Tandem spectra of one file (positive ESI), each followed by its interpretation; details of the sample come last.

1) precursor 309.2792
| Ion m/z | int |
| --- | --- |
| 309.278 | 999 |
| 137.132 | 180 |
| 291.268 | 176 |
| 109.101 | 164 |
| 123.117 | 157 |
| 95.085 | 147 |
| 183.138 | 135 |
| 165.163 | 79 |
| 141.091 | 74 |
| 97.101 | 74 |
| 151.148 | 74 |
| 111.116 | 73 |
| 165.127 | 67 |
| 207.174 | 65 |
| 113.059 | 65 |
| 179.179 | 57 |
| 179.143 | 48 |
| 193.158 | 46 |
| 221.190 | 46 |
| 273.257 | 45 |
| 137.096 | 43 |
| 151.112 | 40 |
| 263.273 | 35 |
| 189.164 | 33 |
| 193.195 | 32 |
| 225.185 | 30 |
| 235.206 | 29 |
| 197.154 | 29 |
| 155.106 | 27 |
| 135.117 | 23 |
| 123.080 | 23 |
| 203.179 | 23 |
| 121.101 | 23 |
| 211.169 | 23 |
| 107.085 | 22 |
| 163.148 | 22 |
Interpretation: Ion formula C20H37O2+; adduct and structure open. It comes off at 26.3 min.
Peak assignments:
- 95.085 C7H11+
- 97.101 C7H13+
- 107.085 C8H11+
- 109.101 C8H13+
- 111.116 C8H15+ (C12H22O2 lost)
- 113.059 C6H9O2+ (C14H28 lost)
- 121.101 C9H13+ (C11H24O2 lost)
- 123.080 C8H11O+ (C12H26O lost)
- 123.117 C9H15+ (C11H22O2 lost)
- 135.117 C10H15+ (C10H22O2 lost)
- 137.096 C9H13O+ (C11H24O lost)
- 137.132 C10H17+ (C10H20O2 lost)
- 141.091 C8H13O2+ (C12H24 lost)
- 151.112 C10H15O+ (C10H22O lost)
- 151.148 C11H19+ (C9H18O2 lost)
- 155.106 C9H15O2+ (C11H22 lost)
- 163.148 C12H19+ (C8H18O2 lost)
- 165.127 C11H17O+ (C9H20O lost)
- 165.163 C12H21+ (C8H16O2 lost)
- 179.143 C12H19O+ (C8H18O lost)
- 179.179 C13H23+ (C7H14O2 lost)
- 183.138 C11H19O2+ (C9H18 lost)
- 193.158 C13H21O+ (C7H16O lost)
- 193.195 C14H25+ (C6H12O2 lost)
- 197.154 C12H21O2+ (C8H16 lost)
- 207.174 C14H23O+ (C6H14O lost)
- 211.169 C13H23O2+ (C7H14 lost)
- 221.190 C15H25O+ (C5H12O lost)
- 225.185 C14H25O2+ (C6H12 lost)
- 235.206 C16H27O+ (C4H10O lost)
- 263.273 C19H35+ (CH2O2 lost)
- 273.257 C20H33+ (2 H2O lost)
- 291.268 C20H35O+ (H2O lost)
- 309.278 precursor

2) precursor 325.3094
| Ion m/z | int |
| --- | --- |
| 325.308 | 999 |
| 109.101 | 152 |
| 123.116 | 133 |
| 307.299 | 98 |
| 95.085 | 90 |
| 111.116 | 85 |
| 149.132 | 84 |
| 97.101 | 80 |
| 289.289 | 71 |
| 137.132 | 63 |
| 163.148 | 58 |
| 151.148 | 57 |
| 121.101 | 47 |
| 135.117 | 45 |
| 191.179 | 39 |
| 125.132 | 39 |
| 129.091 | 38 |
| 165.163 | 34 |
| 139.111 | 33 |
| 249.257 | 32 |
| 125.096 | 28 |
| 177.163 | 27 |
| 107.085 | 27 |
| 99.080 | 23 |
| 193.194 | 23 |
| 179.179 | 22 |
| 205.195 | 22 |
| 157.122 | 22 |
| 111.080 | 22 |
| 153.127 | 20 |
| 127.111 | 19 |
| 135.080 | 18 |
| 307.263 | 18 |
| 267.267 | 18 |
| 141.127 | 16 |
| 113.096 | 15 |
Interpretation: Likely formula C21H40O2 ([M+H]+, ion C21H41O2+). It comes off at 26.4 min.
Peak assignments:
- 95.085 C7H11+
- 97.101 C7H13+
- 99.080 C6H11O+
- 107.085 C8H11+
- 109.101 C8H13+
- 111.080 C7H11O+
- 111.116 C8H15+
- 113.096 C7H13O+
- 121.101 C9H13+
- 123.116 C9H15+
- 125.096 C8H13O+
- 125.132 C9H17+
- 127.111 C8H15O+ (C13H26O lost)
- 129.091 C7H13O2+ (C14H28 lost)
- 135.117 C10H15+ (C11H26O2 lost)
- 137.132 C10H17+ (C11H24O2 lost)
- 139.111 C9H15O+ (C12H26O lost)
- 141.127 C9H17O+ (C12H24O lost)
- 149.132 C11H17+ (C10H24O2 lost)
- 151.148 C11H19+ (C10H22O2 lost)
- 153.127 C10H17O+ (C11H24O lost)
- 157.122 C9H17O2+ (C12H24 lost)
- 163.148 C12H19+ (C9H22O2 lost)
- 165.163 C12H21+ (C9H20O2 lost)
- 177.163 C13H21+ (C8H20O2 lost)
- 179.179 C13H23+ (C8H18O2 lost)
- 193.194 C14H25+ (C7H16O2 lost)
- 249.257 C18H33+ (C3H8O2 lost)
- 267.267 C18H35O+ (C3H6O lost)
- 289.289 C21H37+ (2 H2O lost)
- 307.299 C21H39O+ (H2O lost)
- 325.308 precursor

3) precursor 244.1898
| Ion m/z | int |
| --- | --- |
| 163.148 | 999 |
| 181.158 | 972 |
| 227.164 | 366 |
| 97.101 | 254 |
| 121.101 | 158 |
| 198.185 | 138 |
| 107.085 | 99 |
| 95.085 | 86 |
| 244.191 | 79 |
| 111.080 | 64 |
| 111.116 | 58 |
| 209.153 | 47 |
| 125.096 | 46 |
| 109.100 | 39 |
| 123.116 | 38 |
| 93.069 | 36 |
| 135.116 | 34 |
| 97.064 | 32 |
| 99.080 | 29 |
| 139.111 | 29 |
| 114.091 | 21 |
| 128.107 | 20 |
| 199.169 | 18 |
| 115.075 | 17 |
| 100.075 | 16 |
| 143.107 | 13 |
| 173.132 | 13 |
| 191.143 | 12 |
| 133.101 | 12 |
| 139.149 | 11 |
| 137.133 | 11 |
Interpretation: Ion formula C13H26NO3+; adduct and structure open. It comes off at 26.5 min.
Peak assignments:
- 95.085 C7H11+ (C6H15NO3 lost)
- 97.101 C7H13+ (C6H13NO3 lost)
- 107.085 C8H11+ (C5H15NO3 lost)
- 111.080 C7H11O+ (C6H15NO2 lost)
- 111.116 C8H15+ (C5H11NO3 lost)
- 121.101 C9H13+ (C4H13NO3 lost)
- 125.096 C8H13O+ (C5H13NO2 lost)
- 163.148 C12H19+ (CH7NO3 lost)
- 181.158 C12H21O+ (CH5NO2 lost)
- 198.185 C12H24NO+ (CH2O2 lost)
- 209.153 C13H21O2+ (H2O + NH3 lost)
- 227.164 C13H23O3+ (NH3 lost)
- 244.191 precursor

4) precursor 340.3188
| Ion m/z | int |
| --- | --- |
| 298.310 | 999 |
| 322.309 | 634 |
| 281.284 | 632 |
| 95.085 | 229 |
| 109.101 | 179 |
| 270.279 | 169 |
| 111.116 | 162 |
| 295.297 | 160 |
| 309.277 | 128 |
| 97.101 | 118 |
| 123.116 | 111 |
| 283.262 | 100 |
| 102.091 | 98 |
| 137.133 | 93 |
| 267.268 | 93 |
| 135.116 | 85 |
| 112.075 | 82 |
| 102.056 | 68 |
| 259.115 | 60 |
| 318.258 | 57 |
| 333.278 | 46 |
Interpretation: Likely formula C21H41NO2 ([M+H]+, ion C21H42NO2+). It comes off at 26.5 min.
Peak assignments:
- 95.085 C7H11+
- 97.101 C7H13+
- 102.091 C5H12NO+
- 109.101 C8H13+
- 111.116 C8H15+
- 112.075 C6H10NO+
- 123.116 C9H15+
- 135.116 C10H15+
- 137.133 C10H17+
- 267.268 C18H35O+ (C3H7NO lost)
- 270.279 C17H36NO+ (C4H6O lost)
- 281.284 C19H37O+ (C2H5NO lost)
- 283.262 C18H35O2+ (C3H7N lost)
- 295.297 C20H39O+ (CH3NO lost)
- 298.310 C19H40NO+ (C2H2O lost)
- 309.277 C20H37O2+ (CH5N lost)
- 322.309 C21H40NO+ (H2O lost)

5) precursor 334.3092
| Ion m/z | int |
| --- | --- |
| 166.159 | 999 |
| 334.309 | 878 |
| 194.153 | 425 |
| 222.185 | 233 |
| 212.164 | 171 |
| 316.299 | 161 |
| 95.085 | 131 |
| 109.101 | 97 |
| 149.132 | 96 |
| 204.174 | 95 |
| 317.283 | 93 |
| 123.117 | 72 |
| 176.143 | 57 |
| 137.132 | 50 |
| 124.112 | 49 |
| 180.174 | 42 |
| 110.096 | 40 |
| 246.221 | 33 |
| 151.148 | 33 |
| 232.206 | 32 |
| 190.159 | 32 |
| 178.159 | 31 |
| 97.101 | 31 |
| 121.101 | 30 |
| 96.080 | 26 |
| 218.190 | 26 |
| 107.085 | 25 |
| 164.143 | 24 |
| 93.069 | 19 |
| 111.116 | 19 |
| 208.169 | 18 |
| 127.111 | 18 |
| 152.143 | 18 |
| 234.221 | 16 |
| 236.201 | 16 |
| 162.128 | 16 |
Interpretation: Ion formula C22H40NO+; adduct and structure open. It comes off at 26.5 min.
Peak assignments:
- 95.085 C7H11+
- 109.101 C8H13+
- 110.096 C7H12N+
- 123.117 C9H15+
- 124.112 C8H14N+
- 137.132 C10H17+ (C12H23NO lost)
- 149.132 C11H17+ (C11H23NO lost)
- 166.159 C11H20N+ (C11H20O lost)
- 176.143 C12H18N+ (C10H22O lost)
- 180.174 C12H22N+ (C10H18O lost)
- 194.153 C12H20NO+ (C10H20 lost)
- 204.174 C14H22N+ (C8H18O lost)
- 222.185 C14H24NO+ (C8H16 lost)
- 316.299 C22H38N+ (H2O lost)
- 317.283 C22H37O+ (NH3 lost)
- 334.309 precursor

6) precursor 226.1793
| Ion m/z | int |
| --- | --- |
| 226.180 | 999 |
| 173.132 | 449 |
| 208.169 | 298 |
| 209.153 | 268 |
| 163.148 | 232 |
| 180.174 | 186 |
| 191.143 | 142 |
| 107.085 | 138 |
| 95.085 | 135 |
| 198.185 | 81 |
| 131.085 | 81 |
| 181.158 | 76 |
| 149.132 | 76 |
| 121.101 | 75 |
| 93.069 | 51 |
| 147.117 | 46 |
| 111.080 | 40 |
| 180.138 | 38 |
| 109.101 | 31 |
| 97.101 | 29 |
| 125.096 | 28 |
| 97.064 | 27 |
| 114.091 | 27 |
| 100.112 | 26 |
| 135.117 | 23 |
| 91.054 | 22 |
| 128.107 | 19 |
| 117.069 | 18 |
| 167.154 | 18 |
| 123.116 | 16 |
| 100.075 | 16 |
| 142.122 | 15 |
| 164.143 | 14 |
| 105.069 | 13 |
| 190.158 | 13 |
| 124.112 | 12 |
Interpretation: Ion formula C13H24NO2+; adduct and structure open. It comes off at 26.8 min.
Peak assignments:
- 91.054 C7H7+ (C6H17NO2 lost)
- 93.069 C7H9+ (C6H15NO2 lost)
- 95.085 C7H11+ (C6H13NO2 lost)
- 97.064 C6H9O+ (C7H15NO lost)
- 97.101 C7H13+ (C6H11NO2 lost)
- 100.112 C6H14N+ (C7H10O2 lost)
- 107.085 C8H11+ (C5H13NO2 lost)
- 109.101 C8H13+ (C5H11NO2 lost)
- 111.080 C7H11O+ (C6H13NO lost)
- 114.091 C6H12NO+ (C7H12O lost)
- 117.069 C9H9+ (C4H15NO2 lost)
- 121.101 C9H13+ (C4H11NO2 lost)
- 125.096 C8H13O+ (C5H11NO lost)
- 128.107 C7H14NO+ (C6H10O lost)
- 131.085 C10H11+ (C3H13NO2 lost)
- 135.117 C10H15+ (C3H9NO2 lost)
- 147.117 C11H15+ (C2H9NO2 lost)
- 149.132 C11H17+ (C2H7NO2 lost)
- 163.148 C12H19+ (CH5NO2 lost)
- 173.132 C13H17+ (2 H2O + NH3 lost)
- 180.138 C11H18NO+ (C2H6O lost)
- 180.174 C12H22N+ (CH2O2 lost)
- 181.158 C12H21O+ (CH3NO lost)
- 191.143 C13H19O+ (H2O + NH3 lost)
- 198.185 C12H24NO+ (CO lost)
- 208.169 C13H22NO+ (H2O lost)
- 209.153 C13H21O2+ (NH3 lost)
- 226.180 precursor

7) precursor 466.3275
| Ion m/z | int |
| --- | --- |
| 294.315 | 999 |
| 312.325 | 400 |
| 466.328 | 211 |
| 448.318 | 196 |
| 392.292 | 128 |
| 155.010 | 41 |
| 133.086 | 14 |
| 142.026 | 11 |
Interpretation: Likely formula C23H48NO6P ([M+H]+, ion C23H49NO6P+). Class: Glycerophospholipids. It comes off at 27.0 min.
Peak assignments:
- 155.010 C3H8O5P+
- 294.315 C20H40N+ (C3H9O6P lost)
- 312.325 C20H42NO+ (C3H7O5P lost)
- 392.292 C20H43NO4P+ (C3H6O2 lost)
- 448.318 C23H47NO5P+ (H2O lost)
- 466.328 precursor

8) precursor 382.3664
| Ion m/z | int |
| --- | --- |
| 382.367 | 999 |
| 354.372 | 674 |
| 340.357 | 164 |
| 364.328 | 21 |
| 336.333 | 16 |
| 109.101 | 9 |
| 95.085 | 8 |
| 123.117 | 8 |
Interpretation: Ion formula C24H48NO2+; adduct and structure open. It comes off at 27.0 min.
Peak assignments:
- 340.357 C22H46NO+ (C2H2O lost)
- 354.372 C23H48NO+ (CO lost)
- 382.367 precursor

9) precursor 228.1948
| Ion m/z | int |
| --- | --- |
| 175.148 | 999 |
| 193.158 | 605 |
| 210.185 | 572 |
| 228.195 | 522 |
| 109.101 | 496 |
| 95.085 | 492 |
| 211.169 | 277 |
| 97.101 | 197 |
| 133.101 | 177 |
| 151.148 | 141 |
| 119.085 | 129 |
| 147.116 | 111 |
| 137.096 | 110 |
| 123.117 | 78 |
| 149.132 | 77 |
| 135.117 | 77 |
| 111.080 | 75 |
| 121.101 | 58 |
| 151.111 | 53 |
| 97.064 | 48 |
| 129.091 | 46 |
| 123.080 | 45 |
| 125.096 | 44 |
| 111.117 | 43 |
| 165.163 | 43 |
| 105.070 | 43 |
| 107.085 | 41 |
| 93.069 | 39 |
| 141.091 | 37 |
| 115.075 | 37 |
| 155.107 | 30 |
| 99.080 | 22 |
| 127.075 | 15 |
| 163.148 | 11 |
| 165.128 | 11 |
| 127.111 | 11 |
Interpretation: Ion formula C13H26NO2+; adduct and structure open. Class: Fatty Acyls. It comes off at 27.1 min.
Peak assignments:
- 95.085 C7H11+ (C6H15NO2 lost)
- 97.064 C6H9O+ (C7H17NO lost)
- 97.101 C7H13+ (C6H13NO2 lost)
- 105.070 C8H9+ (C5H17NO2 lost)
- 107.085 C8H11+ (C5H15NO2 lost)
- 109.101 C8H13+ (C5H13NO2 lost)
- 111.080 C7H11O+ (C6H15NO lost)
- 111.117 C8H15+ (C5H11NO2 lost)
- 119.085 C9H11+ (C4H15NO2 lost)
- 121.101 C9H13+ (C4H13NO2 lost)
- 123.080 C8H11O+ (C5H15NO lost)
- 123.117 C9H15+ (C4H11NO2 lost)
- 125.096 C8H13O+ (C5H13NO lost)
- 129.091 C7H13O2+ (C6H13N lost)
- 133.101 C10H13+ (C3H13NO2 lost)
- 135.117 C10H15+ (C3H11NO2 lost)
- 147.116 C11H15+ (C2H11NO2 lost)
- 149.132 C11H17+ (C2H9NO2 lost)
- 151.111 C10H15O+ (C3H11NO lost)
- 151.148 C11H19+ (C2H7NO2 lost)
- 165.163 C12H21+ (CH5NO2 lost)
- 175.148 C13H19+ (2 H2O + NH3 lost)
- 193.158 C13H21O+ (H2O + NH3 lost)
- 210.185 C13H24NO+ (H2O lost)
- 211.169 C13H23O2+ (NH3 lost)
- 228.195 precursor

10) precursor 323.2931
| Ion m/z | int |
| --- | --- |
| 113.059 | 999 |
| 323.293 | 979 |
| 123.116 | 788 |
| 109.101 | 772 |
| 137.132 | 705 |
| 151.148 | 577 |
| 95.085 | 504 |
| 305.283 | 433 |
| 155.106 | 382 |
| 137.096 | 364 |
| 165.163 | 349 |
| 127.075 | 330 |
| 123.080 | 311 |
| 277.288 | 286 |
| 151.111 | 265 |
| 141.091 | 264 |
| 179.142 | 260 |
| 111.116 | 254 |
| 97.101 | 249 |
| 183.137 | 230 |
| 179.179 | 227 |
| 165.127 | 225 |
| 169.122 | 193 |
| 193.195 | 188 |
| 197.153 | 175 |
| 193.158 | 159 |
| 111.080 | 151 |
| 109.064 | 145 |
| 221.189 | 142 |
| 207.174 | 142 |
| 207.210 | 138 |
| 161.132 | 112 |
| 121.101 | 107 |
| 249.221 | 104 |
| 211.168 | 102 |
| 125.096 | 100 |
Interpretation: Likely formula C21H38O2 ([M+H]+, ion C21H39O2+). It comes off at 27.1 min.
Peak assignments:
- 95.085 C7H11+
- 97.101 C7H13+
- 109.064 C7H9O+
- 109.101 C8H13+
- 111.080 C7H11O+
- 111.116 C8H15+
- 113.059 C6H9O2+
- 121.101 C9H13+
- 123.080 C8H11O+
- 123.116 C9H15+
- 125.096 C8H13O+ (C13H26O lost)
- 127.075 C7H11O2+ (C14H28 lost)
- 137.096 C9H13O+ (C12H26O lost)
- 137.132 C10H17+ (C11H22O2 lost)
- 141.091 C8H13O2+ (C13H26 lost)
- 151.111 C10H15O+ (C11H24O lost)
- 151.148 C11H19+ (C10H20O2 lost)
- 155.106 C9H15O2+ (C12H24 lost)
- 161.132 C12H17+ (C9H22O2 lost)
- 165.127 C11H17O+ (C10H22O lost)
- 165.163 C12H21+ (C9H18O2 lost)
- 169.122 C10H17O2+ (C11H22 lost)
- 179.142 C12H19O+ (C9H20O lost)
- 179.179 C13H23+ (C8H16O2 lost)
- 183.137 C11H19O2+ (C10H20 lost)
- 193.158 C13H21O+ (C8H18O lost)
- 193.195 C14H25+ (C7H14O2 lost)
- 197.153 C12H21O2+ (C9H18 lost)
- 207.174 C14H23O+ (C7H16O lost)
- 207.210 C15H27+ (C6H12O2 lost)
- 211.168 C13H23O2+ (C8H16 lost)
- 221.189 C15H25O+ (C6H14O lost)
- 249.221 C17H29O+ (C4H10O lost)
- 277.288 C20H37+ (CH2O2 lost)
- 305.283 C21H37O+ (H2O lost)
- 323.293 precursor
Structure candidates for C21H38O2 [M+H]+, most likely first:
- 3-Hexadecyl-5-methylfuran-2(5H)-one, CCCCCCCCCCCCCCCCC1=CC(C)OC1=O (0.16)
- other (0.84)

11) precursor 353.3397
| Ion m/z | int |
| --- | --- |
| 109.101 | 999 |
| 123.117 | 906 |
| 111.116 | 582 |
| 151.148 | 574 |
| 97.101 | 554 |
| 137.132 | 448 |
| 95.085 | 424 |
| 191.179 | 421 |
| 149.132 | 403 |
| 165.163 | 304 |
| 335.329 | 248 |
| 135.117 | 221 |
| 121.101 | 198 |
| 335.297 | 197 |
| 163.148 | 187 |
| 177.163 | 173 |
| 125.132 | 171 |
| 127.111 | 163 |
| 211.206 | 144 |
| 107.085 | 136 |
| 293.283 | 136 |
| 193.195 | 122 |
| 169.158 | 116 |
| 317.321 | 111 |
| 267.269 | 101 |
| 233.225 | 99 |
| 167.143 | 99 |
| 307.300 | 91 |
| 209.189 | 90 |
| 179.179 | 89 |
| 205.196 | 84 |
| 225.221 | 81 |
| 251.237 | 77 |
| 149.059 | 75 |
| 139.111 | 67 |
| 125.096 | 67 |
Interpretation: Likely formula C23H44O2 ([M+H]+, ion C23H45O2+). It comes off at 27.2 min.
Peak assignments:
- 95.085 C7H11+
- 97.101 C7H13+
- 107.085 C8H11+
- 109.101 C8H13+
- 111.116 C8H15+
- 121.101 C9H13+
- 123.117 C9H15+
- 125.096 C8H13O+
- 125.132 C9H17+
- 127.111 C8H15O+
- 135.117 C10H15+
- 137.132 C10H17+
- 139.111 C9H15O+
- 149.132 C11H17+
- 151.148 C11H19+
- 163.148 C12H19+ (C11H26O2 lost)
- 165.163 C12H21+ (C11H24O2 lost)
- 167.143 C11H19O+ (C12H26O lost)
- 169.158 C11H21O+ (C12H24O lost)
- 177.163 C13H21+ (C10H24O2 lost)
- 179.179 C13H23+ (C10H22O2 lost)
- 191.179 C14H23+ (C9H22O2 lost)
- 193.195 C14H25+ (C9H20O2 lost)
- 209.189 C14H25O+ (C9H20O lost)
- 211.206 C14H27O+ (C9H18O lost)
- 225.221 C15H29O+ (C8H16O lost)
- 251.237 C17H31O+ (C6H14O lost)
- 267.269 C18H35O+ (C5H10O lost)
- 293.283 C20H37O+ (C3H8O lost)
- 317.321 C23H41+ (2 H2O lost)
- 335.329 C23H43O+ (H2O lost)

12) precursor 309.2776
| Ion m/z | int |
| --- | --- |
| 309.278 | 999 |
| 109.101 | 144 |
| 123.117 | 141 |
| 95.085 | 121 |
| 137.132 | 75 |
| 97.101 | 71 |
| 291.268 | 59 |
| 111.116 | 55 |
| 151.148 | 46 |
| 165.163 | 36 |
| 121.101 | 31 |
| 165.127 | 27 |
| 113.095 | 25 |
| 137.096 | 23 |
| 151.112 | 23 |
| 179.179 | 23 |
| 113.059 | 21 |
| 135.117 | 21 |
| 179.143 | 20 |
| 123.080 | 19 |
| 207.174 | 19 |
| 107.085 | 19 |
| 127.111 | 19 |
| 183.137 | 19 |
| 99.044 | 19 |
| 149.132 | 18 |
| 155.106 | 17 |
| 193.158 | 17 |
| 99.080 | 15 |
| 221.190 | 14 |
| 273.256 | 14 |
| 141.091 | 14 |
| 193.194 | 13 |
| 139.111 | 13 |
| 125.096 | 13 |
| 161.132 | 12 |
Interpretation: Ion formula C20H37O2+; adduct and structure open. It comes off at 27.4 min.
Peak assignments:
- 95.085 C7H11+
- 97.101 C7H13+
- 99.044 C5H7O2+
- 99.080 C6H11O+
- 107.085 C8H11+
- 109.101 C8H13+
- 111.116 C8H15+ (C12H22O2 lost)
- 113.059 C6H9O2+ (C14H28 lost)
- 113.095 C7H13O+ (C13H24O lost)
- 121.101 C9H13+ (C11H24O2 lost)
- 123.080 C8H11O+ (C12H26O lost)
- 123.117 C9H15+ (C11H22O2 lost)
- 125.096 C8H13O+ (C12H24O lost)
- 127.111 C8H15O+ (C12H22O lost)
- 135.117 C10H15+ (C10H22O2 lost)
- 137.096 C9H13O+ (C11H24O lost)
- 137.132 C10H17+ (C10H20O2 lost)
- 139.111 C9H15O+ (C11H22O lost)
- 141.091 C8H13O2+ (C12H24 lost)
- 149.132 C11H17+ (C9H20O2 lost)
- 151.112 C10H15O+ (C10H22O lost)
- 151.148 C11H19+ (C9H18O2 lost)
- 155.106 C9H15O2+ (C11H22 lost)
- 161.132 C12H17+ (C8H20O2 lost)
- 165.127 C11H17O+ (C9H20O lost)
- 165.163 C12H21+ (C8H16O2 lost)
- 179.143 C12H19O+ (C8H18O lost)
- 179.179 C13H23+ (C7H14O2 lost)
- 183.137 C11H19O2+ (C9H18 lost)
- 193.158 C13H21O+ (C7H16O lost)
- 193.194 C14H25+ (C6H12O2 lost)
- 207.174 C14H23O+ (C6H14O lost)
- 221.190 C15H25O+ (C5H12O lost)
- 273.256 C20H33+ (2 H2O lost)
- 291.268 C20H35O+ (H2O lost)
- 309.278 precursor

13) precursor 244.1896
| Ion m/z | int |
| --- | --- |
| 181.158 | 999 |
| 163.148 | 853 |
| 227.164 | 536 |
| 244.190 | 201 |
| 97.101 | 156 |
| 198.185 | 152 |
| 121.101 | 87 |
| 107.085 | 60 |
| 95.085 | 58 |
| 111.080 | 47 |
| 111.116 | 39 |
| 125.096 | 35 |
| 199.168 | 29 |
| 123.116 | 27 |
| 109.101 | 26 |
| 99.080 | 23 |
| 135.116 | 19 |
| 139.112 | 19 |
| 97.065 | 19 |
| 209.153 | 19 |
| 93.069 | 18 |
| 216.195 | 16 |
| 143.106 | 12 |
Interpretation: Ion formula C13H26NO3+; adduct and structure open. It comes off at 27.6 min.
Peak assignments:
- 95.085 C7H11+ (C6H15NO3 lost)
- 97.101 C7H13+ (C6H13NO3 lost)
- 107.085 C8H11+ (C5H15NO3 lost)
- 111.080 C7H11O+ (C6H15NO2 lost)
- 121.101 C9H13+ (C4H13NO3 lost)
- 163.148 C12H19+ (CH7NO3 lost)
- 181.158 C12H21O+ (CH5NO2 lost)
- 198.185 C12H24NO+ (CH2O2 lost)
- 227.164 C13H23O3+ (NH3 lost)
- 244.190 precursor

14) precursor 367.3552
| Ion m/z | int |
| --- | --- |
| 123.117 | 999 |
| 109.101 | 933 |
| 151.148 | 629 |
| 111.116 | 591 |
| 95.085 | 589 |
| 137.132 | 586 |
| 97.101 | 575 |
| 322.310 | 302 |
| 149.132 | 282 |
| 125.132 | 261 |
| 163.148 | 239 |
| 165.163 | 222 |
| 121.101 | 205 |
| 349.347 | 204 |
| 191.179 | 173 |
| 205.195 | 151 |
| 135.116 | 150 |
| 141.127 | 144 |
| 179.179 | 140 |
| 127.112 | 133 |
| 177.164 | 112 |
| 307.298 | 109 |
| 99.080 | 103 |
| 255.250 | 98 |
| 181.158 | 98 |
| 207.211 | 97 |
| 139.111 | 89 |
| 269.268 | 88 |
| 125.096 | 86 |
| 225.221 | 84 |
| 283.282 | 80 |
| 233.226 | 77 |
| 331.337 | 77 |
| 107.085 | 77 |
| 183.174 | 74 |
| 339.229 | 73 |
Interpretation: Likely formula C24H46O2 ([M+H]+, ion C24H47O2+). It comes off at 28.0 min.
Peak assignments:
- 95.085 C7H11+
- 97.101 C7H13+
- 99.080 C6H11O+
- 107.085 C8H11+
- 109.101 C8H13+
- 111.116 C8H15+
- 121.101 C9H13+
- 123.117 C9H15+
- 125.096 C8H13O+
- 125.132 C9H17+
- 127.112 C8H15O+
- 135.116 C10H15+
- 137.132 C10H17+
- 139.111 C9H15O+
- 141.127 C9H17O+
- 149.132 C11H17+
- 151.148 C11H19+
- 163.148 C12H19+
- 165.163 C12H21+
- 177.164 C13H21+ (C11H26O2 lost)
- 179.179 C13H23+ (C11H24O2 lost)
- 181.158 C12H21O+ (C12H26O lost)
- 183.174 C12H23O+ (C12H24O lost)
- 191.179 C14H23+ (C10H24O2 lost)
- 225.221 C15H29O+ (C9H18O lost)
- 307.298 C21H39O+ (C3H8O lost)
- 349.347 C24H45O+ (H2O lost)

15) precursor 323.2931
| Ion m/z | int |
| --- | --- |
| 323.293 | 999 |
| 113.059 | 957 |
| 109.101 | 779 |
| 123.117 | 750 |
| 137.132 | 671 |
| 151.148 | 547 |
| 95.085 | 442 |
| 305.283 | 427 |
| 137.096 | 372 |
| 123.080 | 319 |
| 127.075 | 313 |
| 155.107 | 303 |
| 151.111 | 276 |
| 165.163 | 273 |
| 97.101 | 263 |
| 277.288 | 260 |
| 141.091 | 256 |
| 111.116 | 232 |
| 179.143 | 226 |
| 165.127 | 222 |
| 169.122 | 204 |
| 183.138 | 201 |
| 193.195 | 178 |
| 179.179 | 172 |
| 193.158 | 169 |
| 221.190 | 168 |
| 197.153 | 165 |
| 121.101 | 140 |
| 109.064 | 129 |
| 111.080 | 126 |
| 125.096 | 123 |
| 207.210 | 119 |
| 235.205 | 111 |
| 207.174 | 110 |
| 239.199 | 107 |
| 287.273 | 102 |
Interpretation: Likely formula C21H38O2 ([M+H]+, ion C21H39O2+). It comes off at 28.1 min.
Peak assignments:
- 95.085 C7H11+
- 97.101 C7H13+
- 109.064 C7H9O+
- 109.101 C8H13+
- 111.080 C7H11O+
- 111.116 C8H15+
- 113.059 C6H9O2+
- 121.101 C9H13+
- 123.080 C8H11O+
- 123.117 C9H15+
- 125.096 C8H13O+ (C13H26O lost)
- 127.075 C7H11O2+ (C14H28 lost)
- 137.096 C9H13O+ (C12H26O lost)
- 137.132 C10H17+ (C11H22O2 lost)
- 141.091 C8H13O2+ (C13H26 lost)
- 151.111 C10H15O+ (C11H24O lost)
- 151.148 C11H19+ (C10H20O2 lost)
- 155.107 C9H15O2+ (C12H24 lost)
- 165.127 C11H17O+ (C10H22O lost)
- 165.163 C12H21+ (C9H18O2 lost)
- 169.122 C10H17O2+ (C11H22 lost)
- 179.143 C12H19O+ (C9H20O lost)
- 179.179 C13H23+ (C8H16O2 lost)
- 183.138 C11H19O2+ (C10H20 lost)
- 193.158 C13H21O+ (C8H18O lost)
- 193.195 C14H25+ (C7H14O2 lost)
- 197.153 C12H21O2+ (C9H18 lost)
- 207.174 C14H23O+ (C7H16O lost)
- 207.210 C15H27+ (C6H12O2 lost)
- 221.190 C15H25O+ (C6H14O lost)
- 235.205 C16H27O+ (C5H12O lost)
- 239.199 C15H27O2+ (C6H12 lost)
- 277.288 C20H37+ (CH2O2 lost)
- 287.273 C21H35+ (2 H2O lost)
- 305.283 C21H37O+ (H2O lost)
- 323.293 precursor
Structure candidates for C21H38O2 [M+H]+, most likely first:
- 3-Hexadecyl-5-methylfuran-2(5H)-one, CCCCCCCCCCCCCCCCC1=CC(C)OC1=O (0.16)
- other (0.84)

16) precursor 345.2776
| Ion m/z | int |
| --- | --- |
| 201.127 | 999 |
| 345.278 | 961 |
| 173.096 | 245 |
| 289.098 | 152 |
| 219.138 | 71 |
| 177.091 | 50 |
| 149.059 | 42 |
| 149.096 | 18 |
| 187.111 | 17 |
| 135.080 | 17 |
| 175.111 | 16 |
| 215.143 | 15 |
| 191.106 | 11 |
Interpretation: Ion formula C23H37O2+; adduct and structure open. It comes off at 28.3 min.
Peak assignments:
- 149.059 C9H9O2+ (C14H28 lost)
- 173.096 C12H13O+ (C11H24O lost)
- 177.091 C11H13O2+ (C12H24 lost)
- 201.127 C14H17O+ (C9H20O lost)
- 219.138 C14H19O2+ (C9H18 lost)
- 345.278 precursor

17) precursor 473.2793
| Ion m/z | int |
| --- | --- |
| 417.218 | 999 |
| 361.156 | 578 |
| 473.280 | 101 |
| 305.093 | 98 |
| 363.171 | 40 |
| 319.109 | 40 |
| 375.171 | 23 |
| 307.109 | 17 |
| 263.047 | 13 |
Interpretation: Likely formula C28H41O4P ([M+H]+, ion C28H42O4P+). Class: Organic phosphoric acids and derivatives. It comes off at 28.5 min.
Peak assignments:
- 305.093 C16H18O4P+ (C12H24 lost)
- 361.156 C20H26O4P+ (C8H16 lost)
- 363.171 C20H28O4P+ (C8H14 lost)
- 417.218 C24H34O4P+ (C4H8 lost)
- 473.280 precursor
Structure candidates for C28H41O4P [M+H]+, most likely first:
- CC(C)(C)c1cc2c(c(C(C)(C)C)c1)OP(=O)(O)Oc1c-2cc(C(C)(C)C)cc1C(C)(C)C (0.49)
- CCCc1cc2c(c(C(C)(C)C)c1)OP(=O)(O)Oc1c(cc(CCC)cc1C(C)(C)C)CC2 (0.03)
- other (0.48)

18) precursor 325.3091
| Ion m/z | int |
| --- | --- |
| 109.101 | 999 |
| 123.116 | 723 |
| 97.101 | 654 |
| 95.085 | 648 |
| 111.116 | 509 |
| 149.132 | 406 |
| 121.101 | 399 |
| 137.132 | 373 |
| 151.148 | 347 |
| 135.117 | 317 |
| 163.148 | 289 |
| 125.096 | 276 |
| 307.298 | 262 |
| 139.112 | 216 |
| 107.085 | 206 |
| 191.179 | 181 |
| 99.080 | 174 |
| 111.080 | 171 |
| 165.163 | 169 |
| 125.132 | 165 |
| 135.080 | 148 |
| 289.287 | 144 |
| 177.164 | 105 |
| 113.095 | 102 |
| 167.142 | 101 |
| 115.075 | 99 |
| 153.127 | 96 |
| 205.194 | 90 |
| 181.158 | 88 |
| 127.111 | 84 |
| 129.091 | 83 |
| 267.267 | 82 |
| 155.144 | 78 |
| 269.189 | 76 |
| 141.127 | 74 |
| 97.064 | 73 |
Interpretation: Likely formula C21H40O2 ([M+H]+, ion C21H41O2+). It comes off at 28.5 min.
Peak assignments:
- 95.085 C7H11+
- 97.064 C6H9O+
- 97.101 C7H13+
- 99.080 C6H11O+
- 107.085 C8H11+
- 109.101 C8H13+
- 111.080 C7H11O+
- 111.116 C8H15+
- 113.095 C7H13O+
- 115.075 C6H11O2+
- 121.101 C9H13+
- 123.116 C9H15+
- 125.096 C8H13O+
- 125.132 C9H17+
- 127.111 C8H15O+ (C13H26O lost)
- 129.091 C7H13O2+ (C14H28 lost)
- 135.117 C10H15+ (C11H26O2 lost)
- 137.132 C10H17+ (C11H24O2 lost)
- 139.112 C9H15O+ (C12H26O lost)
- 141.127 C9H17O+ (C12H24O lost)
- 149.132 C11H17+ (C10H24O2 lost)
- 151.148 C11H19+ (C10H22O2 lost)
- 153.127 C10H17O+ (C11H24O lost)
- 163.148 C12H19+ (C9H22O2 lost)
- 165.163 C12H21+ (C9H20O2 lost)
- 167.142 C11H19O+ (C10H22O lost)
- 177.164 C13H21+ (C8H20O2 lost)
- 181.158 C12H21O+ (C9H20O lost)
- 267.267 C18H35O+ (C3H6O lost)
- 289.287 C21H37+ (2 H2O lost)
- 307.298 C21H39O+ (H2O lost)

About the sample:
Organism: Homo sapiens
MS platform: LTQ Orbitrap Velos
Preparation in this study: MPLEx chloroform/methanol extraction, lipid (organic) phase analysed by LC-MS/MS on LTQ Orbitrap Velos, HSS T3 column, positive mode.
Treatment: mock infection
Time: 12 h
Method: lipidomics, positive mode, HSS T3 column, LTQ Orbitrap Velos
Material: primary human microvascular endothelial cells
Extract: MPLEx chloroform phase (lipids)
Dataset: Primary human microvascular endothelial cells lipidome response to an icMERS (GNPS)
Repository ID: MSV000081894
